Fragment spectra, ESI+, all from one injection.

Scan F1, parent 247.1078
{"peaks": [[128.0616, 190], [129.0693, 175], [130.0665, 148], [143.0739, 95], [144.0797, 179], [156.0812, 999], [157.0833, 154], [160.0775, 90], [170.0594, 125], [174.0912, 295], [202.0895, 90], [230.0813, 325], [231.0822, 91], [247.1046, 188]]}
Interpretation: C13H15N2O3+; most likely C13H14N2O3 as [M+H]+. No structure assigned. Retention 79 s.
Peaks: 128.0616 C10H8+•; 129.0693 C10H9+; 144.0797 C10H10N+; 156.0812 C11H10N+ (C2H5NO3 lost); 170.0594 C11H8NO+ (C2H7NO2 lost); 174.0912 C11H12NO+ (C2H3NO2 lost); 230.0813 C13H12NO3+ (NH3 lost); 247.1046 precursor
Possible structures for C13H14N2O3 [M+H]+ (probability): 43% O=C(O)C1Cc2c([nH]c3ccccc23)C(CO)N1; 4% 2-amino-5-(1H-indol-3-yl)-4-oxopentanoic acid, NC(CC(=O)Cc1c[nH]c2ccccc12)C(=O)O; 53% other

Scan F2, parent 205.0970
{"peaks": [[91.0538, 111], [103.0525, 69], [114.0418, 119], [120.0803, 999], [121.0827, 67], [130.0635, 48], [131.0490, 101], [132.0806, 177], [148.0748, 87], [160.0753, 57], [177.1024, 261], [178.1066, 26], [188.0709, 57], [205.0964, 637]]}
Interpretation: The ion is C11H13N2O2+. Retention 80 s.
Peaks: 91.0538 C7H7+; 131.0490 C9H7O+ (C2H6N2O lost); 132.0806 C9H10N+ (C2H3NO2 lost); 148.0748 C9H10NO+ (C2H3NO lost); 160.0753 C10H10NO+ (CH3NO lost); 177.1024 C10H13N2O+ (CO lost); 188.0709 C11H10NO2+ (NH3 lost); 205.0964 precursor

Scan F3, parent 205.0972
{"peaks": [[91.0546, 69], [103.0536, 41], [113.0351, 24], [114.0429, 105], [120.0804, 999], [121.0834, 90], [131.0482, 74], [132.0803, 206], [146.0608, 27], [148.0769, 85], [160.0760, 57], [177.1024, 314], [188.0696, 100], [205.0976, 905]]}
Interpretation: The ion is C11H13N2O2+. Retention 81 s.
Peaks: 91.0546 C7H7+; 103.0536 C8H7+; 131.0482 C9H7O+ (C2H6N2O lost); 132.0803 C9H10N+ (C2H3NO2 lost); 160.0760 C10H10NO+ (CH3NO lost); 177.1024 C10H13N2O+ (CO lost); 188.0696 C11H10NO2+ (NH3 lost); 205.0976 precursor

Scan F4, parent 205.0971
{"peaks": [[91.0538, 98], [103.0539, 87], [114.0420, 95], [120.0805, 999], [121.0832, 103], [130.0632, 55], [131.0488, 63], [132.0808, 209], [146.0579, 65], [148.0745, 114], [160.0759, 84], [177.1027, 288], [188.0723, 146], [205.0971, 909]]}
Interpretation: The ion is C11H13N2O2+. Likely class: Carboxylic acids and derivatives. Retention 82 s.
Peaks: 91.0538 C7H7+; 103.0539 C8H7+; 131.0488 C9H7O+ (C2H6N2O lost); 132.0808 C9H10N+ (C2H3NO2 lost); 148.0745 C9H10NO+ (C2H3NO lost); 160.0759 C10H10NO+ (CH3NO lost); 177.1027 C10H13N2O+ (CO lost); 205.0971 precursor

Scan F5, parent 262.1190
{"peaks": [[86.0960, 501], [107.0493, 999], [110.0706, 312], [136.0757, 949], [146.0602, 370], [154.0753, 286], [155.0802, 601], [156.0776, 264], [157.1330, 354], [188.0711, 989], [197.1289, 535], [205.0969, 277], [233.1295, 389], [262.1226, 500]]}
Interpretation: C13H16N3O3+; most likely C13H15N3O3 as [M+H]+. No structure assigned. Retention 83 s.
Peaks: 86.0960 C5H12N+; 107.0493 C7H7O+; 110.0706 C5H8N3+; 136.0757 C8H10NO+; 146.0602 C9H8NO+; 155.0802 C7H11N2O2+; 188.0711 C11H10NO2+ (C2H6N2O lost); 205.0969 C11H13N2O2+ (C2H3NO lost)
Possible structures for C13H15N3O3 [M+H]+ (probability): 50% Glycyl-tryptophan, NCC(=O)NC(Cc1c[nH]c2ccccc12)C(=O)O; 50% other

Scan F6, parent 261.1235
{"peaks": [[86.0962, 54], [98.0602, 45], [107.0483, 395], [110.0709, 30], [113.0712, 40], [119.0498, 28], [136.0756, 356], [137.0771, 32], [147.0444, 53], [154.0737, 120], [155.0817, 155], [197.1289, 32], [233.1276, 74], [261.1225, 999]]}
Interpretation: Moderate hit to cyclo(tyrosyl-prolyl), O=C1C(Cc2ccc(O)cc2)N=C(O)C2CCCN12; C14H16N2O3 as [M+H]+. The formula is firmer than the structure. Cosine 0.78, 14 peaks. Retention 84 s.
Peaks: 98.0602 C5H8NO+; 107.0483 C7H7O+; 113.0712 C5H9N2O+; 119.0498 C8H7O+; 136.0756 C8H10NO+; 147.0444 C9H7O2+; 154.0737 C7H10N2O2+•; 155.0817 C7H11N2O2+; 233.1276 C13H17N2O2+ (CO lost); 261.1225 precursor

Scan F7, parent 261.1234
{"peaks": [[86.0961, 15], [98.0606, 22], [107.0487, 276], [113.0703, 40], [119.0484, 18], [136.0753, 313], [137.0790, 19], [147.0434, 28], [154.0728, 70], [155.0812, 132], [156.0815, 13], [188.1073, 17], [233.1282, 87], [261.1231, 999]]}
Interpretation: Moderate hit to cyclo(tyrosyl-prolyl), Oc1ccc(CC2N=C(O)C3CCCN3C2=O)cc1; C14H16N2O3 as [M+H]+. The formula is firmer than the structure. Retention 85 s.
Peaks: 98.0606 C5H8NO+; 107.0487 C7H7O+; 113.0703 C5H9N2O+; 119.0484 C8H7O+; 136.0753 C8H10NO+; 147.0434 C9H7O2+; 154.0728 C7H10N2O2+•; 155.0812 C7H11N2O2+; 188.1073 C12H14NO+ (C2H3NO2 lost); 233.1282 C13H17N2O2+ (CO lost); 261.1231 precursor

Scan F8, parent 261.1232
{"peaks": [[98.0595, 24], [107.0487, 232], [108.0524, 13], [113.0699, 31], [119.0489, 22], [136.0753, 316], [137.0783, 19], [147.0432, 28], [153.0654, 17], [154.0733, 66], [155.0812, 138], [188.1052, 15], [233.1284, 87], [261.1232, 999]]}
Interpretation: [M+H]+ of cyclo(tyrosyl-prolyl) (C14H16N2O3); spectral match. O=C1C(Cc2ccc(O)cc2)N=C(O)C2CCCN12. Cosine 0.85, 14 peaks. Retention 86 s.
Peaks: 98.0595 C5H8NO+; 107.0487 C7H7O+ hydroxybenzyl; 113.0699 C5H9N2O+; 119.0489 C8H7O+; 136.0753 C8H10NO+ tyrosine immonium; 147.0432 C9H7O2+; 153.0654 C7H9N2O2+ (*C1N=C(O)C2CCCN2C1=O); 154.0733 C7H10N2O2+•; 155.0812 C7H11N2O2+ (*C1N=C(O)C2CCCN2C1=O); 233.1284 C13H17N2O2+ (CO lost); 261.1232 precursor

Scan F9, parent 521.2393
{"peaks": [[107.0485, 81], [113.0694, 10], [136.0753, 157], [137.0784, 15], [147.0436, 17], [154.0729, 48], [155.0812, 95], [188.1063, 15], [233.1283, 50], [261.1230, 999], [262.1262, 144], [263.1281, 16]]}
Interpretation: The ion is C28H33N4O6+. Retention 86 s.
Peaks: 107.0485 C7H7O+; 136.0753 C8H10NO+; 155.0812 C7H11N2O2+; 233.1283 C13H17N2O2+; 261.1230 C14H17N2O3+

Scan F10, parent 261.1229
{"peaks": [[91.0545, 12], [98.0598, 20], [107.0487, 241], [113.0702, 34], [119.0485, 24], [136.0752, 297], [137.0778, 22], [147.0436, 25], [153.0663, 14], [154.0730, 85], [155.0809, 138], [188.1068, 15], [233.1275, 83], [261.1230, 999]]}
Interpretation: [M+H]+, C14H16N2O3, O=C1C(Cc2ccc(O)cc2)N=C(O)C2CCCN12, cyclo(tyrosyl-prolyl) [level 2]. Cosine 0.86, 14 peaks. Retention 86 s.
Peaks: 91.0545 C7H7+ benzyl/tropylium; 98.0598 C5H8NO+; 107.0487 C7H7O+ hydroxybenzyl; 113.0702 C5H9N2O+; 119.0485 C8H7O+; 136.0752 C8H10NO+ tyrosine immonium; 147.0436 C9H7O2+; 153.0663 C7H9N2O2+ (*C1N=C(O)C2CCCN2C1=O); 154.0730 C7H10N2O2+•; 155.0809 C7H11N2O2+ (*C1N=C(O)C2CCCN2C1=O); 188.1068 C12H14NO+ (C2H3NO2 lost); 233.1275 C13H17N2O2+ (CO lost); 261.1230 precursor

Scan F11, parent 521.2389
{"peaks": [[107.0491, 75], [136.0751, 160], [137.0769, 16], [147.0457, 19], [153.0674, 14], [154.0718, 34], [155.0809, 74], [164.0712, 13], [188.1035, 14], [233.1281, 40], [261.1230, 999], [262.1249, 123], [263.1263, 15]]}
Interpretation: The ion is C28H33N4O6+. Retention 88 s.
Peaks: 107.0491 C7H7O+; 136.0751 C8H10NO+; 155.0809 C7H11N2O2+; 233.1281 C13H17N2O2+; 261.1230 C14H17N2O3+

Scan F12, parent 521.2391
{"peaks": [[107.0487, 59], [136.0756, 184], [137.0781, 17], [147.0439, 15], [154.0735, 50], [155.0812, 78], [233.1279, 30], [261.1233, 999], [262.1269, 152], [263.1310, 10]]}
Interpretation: The ion is C28H33N4O6+. Retention 92 s.
Peaks: 107.0487 C7H7O+; 136.0756 C8H10NO+; 155.0812 C7H11N2O2+; 261.1233 C14H17N2O3+

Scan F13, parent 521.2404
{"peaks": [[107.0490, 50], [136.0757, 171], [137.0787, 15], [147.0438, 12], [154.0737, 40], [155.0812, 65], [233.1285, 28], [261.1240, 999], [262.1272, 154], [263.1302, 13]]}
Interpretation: The ion is C28H33N4O6+. Retention 93 s.
Peaks: 107.0490 C7H7O+; 136.0757 C8H10NO+; 155.0812 C7H11N2O2+; 261.1240 C14H17N2O3+

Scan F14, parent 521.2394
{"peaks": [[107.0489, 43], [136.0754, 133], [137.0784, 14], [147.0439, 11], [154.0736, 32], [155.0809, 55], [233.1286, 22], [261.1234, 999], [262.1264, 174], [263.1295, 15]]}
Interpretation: The ion is C28H33N4O6+. Retention 93 s.
Peaks: 107.0489 C7H7O+; 136.0754 C8H10NO+; 155.0809 C7H11N2O2+; 261.1234 C14H17N2O3+

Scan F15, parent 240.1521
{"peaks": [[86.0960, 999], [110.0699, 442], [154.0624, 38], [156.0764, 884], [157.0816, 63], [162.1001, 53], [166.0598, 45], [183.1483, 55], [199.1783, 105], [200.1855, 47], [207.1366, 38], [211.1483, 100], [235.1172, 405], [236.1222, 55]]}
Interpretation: Unassigned. Retention 95 s.

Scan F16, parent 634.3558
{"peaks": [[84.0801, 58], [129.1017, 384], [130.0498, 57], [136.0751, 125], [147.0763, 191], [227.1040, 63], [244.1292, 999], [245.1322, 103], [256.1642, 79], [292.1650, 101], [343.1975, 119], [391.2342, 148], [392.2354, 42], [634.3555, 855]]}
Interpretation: C30H48N7O8+; most likely C30H47N7O8 as [M+H]+. No structure assigned. Retention 98 s.
Peaks: 84.0801 C5H10N+; 129.1017 C6H13N2O+; 130.0498 C5H8NO3+; 136.0751 C8H10NO+; 147.0763 C5H11N2O3+; 227.1040 C11H11N6+; 256.1642 C12H22N3O3+; 292.1650 C15H22N3O3+; 343.1975 C15H27N4O5+; 391.2342 C20H31N4O4+; 634.3555 precursor
Possible structures for C30H47N7O8 [M+H]+ (probability): 21% CC(C)C(NC(=O)C(CCCCN)NC(=O)C(N)Cc1ccc(O)cc1)C(=O)N1CCCC1C(=O)NC(CCC(N)=O)C(=O)O (in silico); 4% CC(C)C(NC(=O)C(Cc1ccc(O)cc1)NC(=O)C(N)CCCCN)C(=O)N1CCCC1C(=O)NC(CCC(N)=O)C(=O)O (in silico); 75% other

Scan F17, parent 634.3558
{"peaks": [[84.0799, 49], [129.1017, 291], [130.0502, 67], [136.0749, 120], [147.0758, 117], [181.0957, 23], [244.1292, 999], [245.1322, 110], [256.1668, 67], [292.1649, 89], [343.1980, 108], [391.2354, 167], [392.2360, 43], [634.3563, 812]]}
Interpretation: C30H48N7O8+; most likely C30H47N7O8 as [M+H]+. No structure assigned. Likely class: Carboxylic acids and derivatives. Retention 101 s.
Peaks: 84.0799 C5H10N+; 129.1017 C6H13N2O+; 130.0502 C5H8NO3+; 136.0749 C8H10NO+; 147.0758 C5H11N2O3+; 292.1649 C15H22N3O3+; 634.3563 precursor
Possible structures for C30H47N7O8 [M+H]+ (probability): 21% CC(C)C(NC(=O)C(CCCCN)NC(=O)C(N)Cc1ccc(O)cc1)C(=O)N1CCCC1C(=O)NC(CCC(N)=O)C(=O)O (in silico); 4% CC(C)C(NC(=O)C(Cc1ccc(O)cc1)NC(=O)C(N)CCCCN)C(=O)N1CCCC1C(=O)NC(CCC(N)=O)C(=O)O (in silico); 75% other

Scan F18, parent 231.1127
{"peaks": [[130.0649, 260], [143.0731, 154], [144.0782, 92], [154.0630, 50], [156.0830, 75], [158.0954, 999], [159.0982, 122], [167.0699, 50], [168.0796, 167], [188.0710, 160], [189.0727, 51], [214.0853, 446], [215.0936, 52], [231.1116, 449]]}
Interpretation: [M+H]+ of C13H14N2O2. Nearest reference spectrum Tetrahydroharman-3-carboxylic acid, CC1NC(C(=O)O)Cc2c1[nH]c1ccccc21; the fit is partial, so an isomer is as likely. Retention 101 s.
Peaks: 130.0649 C9H8N+; 143.0731 C10H9N+•; 158.0954 C11H12N+ (C2H3NO2 lost); 168.0796 C12H10N+ (CH5NO2 lost); 188.0710 C11H10NO2+ (C2H5N lost); 214.0853 C13H12NO2+ (NH3 lost); 231.1116 precursor

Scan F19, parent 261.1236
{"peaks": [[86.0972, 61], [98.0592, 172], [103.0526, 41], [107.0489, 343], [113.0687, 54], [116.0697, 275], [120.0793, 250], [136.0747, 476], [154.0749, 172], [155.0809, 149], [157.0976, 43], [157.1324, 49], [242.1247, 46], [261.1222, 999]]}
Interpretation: The ion is C14H17N2O3+. Likely class: Carboxylic acids and derivatives. Retention 104 s.
Peaks: 86.0972 C5H12N+; 98.0592 C5H8NO+; 107.0489 C7H7O+; 116.0697 C5H10NO2+; 136.0747 C8H10NO+; 155.0809 C7H11N2O2+; 157.0976 C7H13N2O2+; 261.1222 precursor

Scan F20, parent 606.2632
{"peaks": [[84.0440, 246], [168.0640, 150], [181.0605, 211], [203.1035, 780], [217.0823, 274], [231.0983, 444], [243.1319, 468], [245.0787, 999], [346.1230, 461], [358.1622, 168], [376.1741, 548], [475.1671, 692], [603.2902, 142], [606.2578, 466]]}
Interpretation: C24H40N5O13+; most likely C24H39N5O13 as [M+H]+. No structure assigned. Retention 109 s.
Peaks: 84.0440 C4H6NO+; 168.0640 C6H8N4O2+•; 181.0605 C8H9N2O3+; 217.0823 C8H13N2O5+; 231.0983 C9H15N2O5+; 245.0787 C12H11N3O3+•; 346.1230 C13H20N3O8+; 358.1622 C17H26O8+•; 376.1741 C20H26NO6+; 475.1671 C18H27N4O11+; 606.2578 precursor
Possible structures for C24H39N5O13 [M+H]+ (probability): 6% CCC(C)C(NC(=O)C(CCC(=O)O)NC(=O)C(CC(=O)O)NC(=O)C(CCC(=O)O)NC(=O)C(N)C(C)O)C(=O)O (in silico); 4% CC(C)CC(NC(=O)C(CCC(=O)O)NC(=O)C(CC(=O)O)NC(=O)C(CCC(=O)O)NC(=O)C(N)C(C)O)C(=O)O (in silico); 90% other

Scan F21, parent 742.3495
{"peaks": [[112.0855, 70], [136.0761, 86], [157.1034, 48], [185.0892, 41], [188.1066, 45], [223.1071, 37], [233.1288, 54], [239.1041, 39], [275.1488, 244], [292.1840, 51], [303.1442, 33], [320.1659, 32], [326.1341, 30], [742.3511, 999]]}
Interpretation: C34H48N9O10+; most likely C34H47N9O10 as [M+H]+. No structure assigned. Retention 115 s.
Peaks: 136.0761 C8H10NO+; 188.1066 C12H14NO+; 223.1071 C11H15N2O3+; 233.1288 C13H17N2O2+; 239.1041 C12H11N6+; 320.1659 C10H22N7O5+; 742.3511 precursor
Possible structures for C34H47N9O10 [M+H]+ (probability): 16% NC(N)=NCCCC(N)C(=O)NC(Cc1ccc(O)cc1)C(=O)N1CCCC1C(=O)NC(CO)C(=O)NC(Cc1ccc(O)cc1)C(=O)NCC(=O)O; 84% other

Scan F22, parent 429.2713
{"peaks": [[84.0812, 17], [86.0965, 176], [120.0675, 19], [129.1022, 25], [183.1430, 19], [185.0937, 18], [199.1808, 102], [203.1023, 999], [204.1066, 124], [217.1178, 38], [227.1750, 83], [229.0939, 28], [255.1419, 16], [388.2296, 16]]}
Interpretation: C20H37N4O6+; most likely C20H36N4O6 as [M+H]+. No structure assigned. Retention 117 s.
Peaks: 86.0965 C5H12N+; 199.1808 C11H23N2O+; 203.1023 C8H15N2O4+; 227.1750 C12H23N2O2+

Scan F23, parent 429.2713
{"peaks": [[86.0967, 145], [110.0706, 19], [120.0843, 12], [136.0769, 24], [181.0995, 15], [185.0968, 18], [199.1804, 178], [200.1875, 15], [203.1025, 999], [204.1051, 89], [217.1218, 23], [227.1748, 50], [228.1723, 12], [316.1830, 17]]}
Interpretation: C20H37N4O6+; most likely C20H36N4O6 as [M+H]+. No structure assigned. Retention 117 s.
Peaks: 86.0967 C5H12N+; 199.1804 C11H23N2O+; 203.1025 C8H15N2O4+; 227.1748 C12H23N2O2+

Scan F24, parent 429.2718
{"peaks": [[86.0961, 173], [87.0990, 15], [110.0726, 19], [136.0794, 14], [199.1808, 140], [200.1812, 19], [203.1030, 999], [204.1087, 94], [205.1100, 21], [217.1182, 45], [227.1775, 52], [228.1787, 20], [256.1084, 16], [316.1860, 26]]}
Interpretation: C20H37N4O6+; most likely C20H36N4O6 as [M+H]+. No structure assigned. Retention 119 s.
Peaks: 86.0961 C5H12N+; 199.1808 C11H23N2O+; 203.1030 C8H15N2O4+; 217.1182 C9H17N2O4+

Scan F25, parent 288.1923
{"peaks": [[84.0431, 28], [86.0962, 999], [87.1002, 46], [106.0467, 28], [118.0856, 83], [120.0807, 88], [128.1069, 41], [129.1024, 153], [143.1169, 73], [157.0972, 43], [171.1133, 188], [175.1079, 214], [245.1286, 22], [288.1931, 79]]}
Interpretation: C13H26N3O4+; most likely C13H25N3O4 as [M+H]+. No structure assigned. Likely class: Polypeptides. Retention 122 s.
Peaks: 86.0962 C5H12N+; 118.0856 C5H12NO2+; 128.1069 C7H14NO+; 129.1024 C6H13N2O+; 143.1169 C7H15N2O+; 157.0972 C7H13N2O2+; 171.1133 C8H15N2O2+; 175.1079 C7H15N2O3+; 288.1931 precursor
Possible structures for C13H25N3O4 [M+H]+ (probability): 28% Leu-Gly-Val, CC(C)CC(N)C(=O)NCC(=O)NC(C(=O)O)C(C)C; 17% Ile-Gly-Val, CCC(C)C(N)C(=O)NCC(=O)NC(C(=O)O)C(C)C; 55% other

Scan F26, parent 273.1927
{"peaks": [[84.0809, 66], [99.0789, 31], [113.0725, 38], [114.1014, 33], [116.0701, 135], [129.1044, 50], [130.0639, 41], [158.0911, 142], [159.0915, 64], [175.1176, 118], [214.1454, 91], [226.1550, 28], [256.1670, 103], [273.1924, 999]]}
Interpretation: C12H25N4O3+; most likely C12H24N4O3 as [M+H]+. No structure assigned. Retention 122 s.
Peaks: 84.0809 C5H10N+; 114.1014 C5H12N3+; 116.0701 C5H10NO2+; 130.0639 C9H8N+; 158.0911 C6H12N3O2+; 159.0915 C10H11N2+; 175.1176 C6H15N4O2+ (C6H10O lost); 226.1550 C11H20N3O2+ (CH5NO lost); 273.1924 precursor
Possible structures for C12H24N4O3 [M+H]+ (probability): 11% Arg-C6:0, CCCCCC(=O)NC(CCCNC(=N)N)C(=O)O (in silico); 4% CC(C)CCC(=O)NC(CCCNC(=N)N)C(=O)O (in silico); 85% other

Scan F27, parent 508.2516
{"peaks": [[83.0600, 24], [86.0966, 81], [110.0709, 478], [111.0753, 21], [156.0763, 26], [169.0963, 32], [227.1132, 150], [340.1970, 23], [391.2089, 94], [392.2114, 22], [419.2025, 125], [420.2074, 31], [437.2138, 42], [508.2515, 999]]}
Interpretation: C22H34N7O7+; most likely C22H33N7O7 as [M+H]+. No structure assigned. Retention 122 s.
Peaks: 83.0600 C4H7N2+; 86.0966 C5H12N+; 110.0709 C5H8N3+; 156.0763 C6H10N3O2+; 169.0963 C8H13N2O2+; 340.1970 C15H26N5O4+; 391.2089 C18H27N6O4+; 419.2025 C19H27N6O5+ (C3H7NO2 lost); 437.2138 C19H29N6O6+ (C3H5NO lost); 508.2515 precursor
Possible structures for C22H33N7O7 [M+H]+ (probability): 21% CCC(C)C(NC(=O)CNC(=O)C1CCC(=O)N1)C(=O)NC(Cc1cnc[nH]1)C(=O)NC(C)C(=O)O (in silico); 79% other

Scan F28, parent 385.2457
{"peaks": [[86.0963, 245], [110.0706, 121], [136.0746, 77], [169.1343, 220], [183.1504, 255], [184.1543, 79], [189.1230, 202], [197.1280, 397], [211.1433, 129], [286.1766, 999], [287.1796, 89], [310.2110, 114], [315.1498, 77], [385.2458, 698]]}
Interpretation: C18H33N4O5+; most likely C18H32N4O5 as [M+H]+. No structure assigned. Likely class: Polypeptides. Retention 122 s.
Peaks: 86.0963 C5H12N+; 110.0706 C5H8N3+; 136.0746 C8H10NO+; 189.1230 C8H17N2O3+; 197.1280 C10H17N2O2+; 211.1433 C11H19N2O2+; 310.2110 C16H28N3O3+ (C2H5NO2 lost); 385.2458 precursor
Possible structures for C18H32N4O5 [M+H]+ (probability): 15% CC(C)CC(NC(=O)C1CCCN1C(=O)C(N)C(C)C)C(=O)NCC(=O)O (in silico); 4% CCC(C)C(NC(=O)C1CCCN1C(=O)C(N)C(C)C)C(=O)NCC(=O)O (in silico); 81% other

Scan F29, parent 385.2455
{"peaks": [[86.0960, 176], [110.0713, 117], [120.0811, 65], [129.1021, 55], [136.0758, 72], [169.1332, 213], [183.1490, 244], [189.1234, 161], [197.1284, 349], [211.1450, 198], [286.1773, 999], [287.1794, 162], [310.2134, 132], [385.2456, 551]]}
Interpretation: C18H33N4O5+; most likely C18H32N4O5 as [M+H]+. No structure assigned. Likely class: Polypeptides. Retention 123 s.
Peaks: 86.0960 C5H12N+; 110.0713 C5H8N3+; 129.1021 C6H13N2O+; 136.0758 C8H10NO+; 169.1332 C9H17N2O+; 183.1490 C10H19N2O+; 189.1234 C8H17N2O3+; 197.1284 C10H17N2O2+; 385.2456 precursor
Possible structures for C18H32N4O5 [M+H]+ (probability): 15% CC(C)CC(NC(=O)C1CCCN1C(=O)C(N)C(C)C)C(=O)NCC(=O)O (in silico); 4% CCC(C)C(NC(=O)C1CCCN1C(=O)C(N)C(C)C)C(=O)NCC(=O)O (in silico); 81% other

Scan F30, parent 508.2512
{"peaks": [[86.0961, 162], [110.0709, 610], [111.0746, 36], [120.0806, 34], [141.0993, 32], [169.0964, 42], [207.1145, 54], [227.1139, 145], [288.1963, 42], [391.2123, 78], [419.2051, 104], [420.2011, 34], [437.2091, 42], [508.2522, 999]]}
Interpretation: C22H34N7O7+; most likely C22H33N7O7 as [M+H]+. No structure assigned. Retention 123 s.
Peaks: 86.0961 C5H12N+; 110.0709 C5H8N3+; 169.0964 C8H13N2O2+; 227.1139 C9H15N4O3+; 288.1963 C18H26NO2+; 391.2123 C21H25N7O+•; 508.2522 precursor
Possible structures for C22H33N7O7 [M+H]+ (probability): 21% CCC(C)C(NC(=O)CNC(=O)C1CCC(=O)N1)C(=O)NC(Cc1cnc[nH]1)C(=O)NC(C)C(=O)O (in silico); 79% other

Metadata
Instrument: maXis
Study design: Culture supernatant extracts of human microbiome project bacterial isolates were profiled by LC-MS. Isolates were grown aerobically or anaerobically in different media (BHI, RCM, TSB), with blanks and QC included.
Run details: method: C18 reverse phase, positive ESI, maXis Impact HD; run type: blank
Study: HMP cultures full set
Accession: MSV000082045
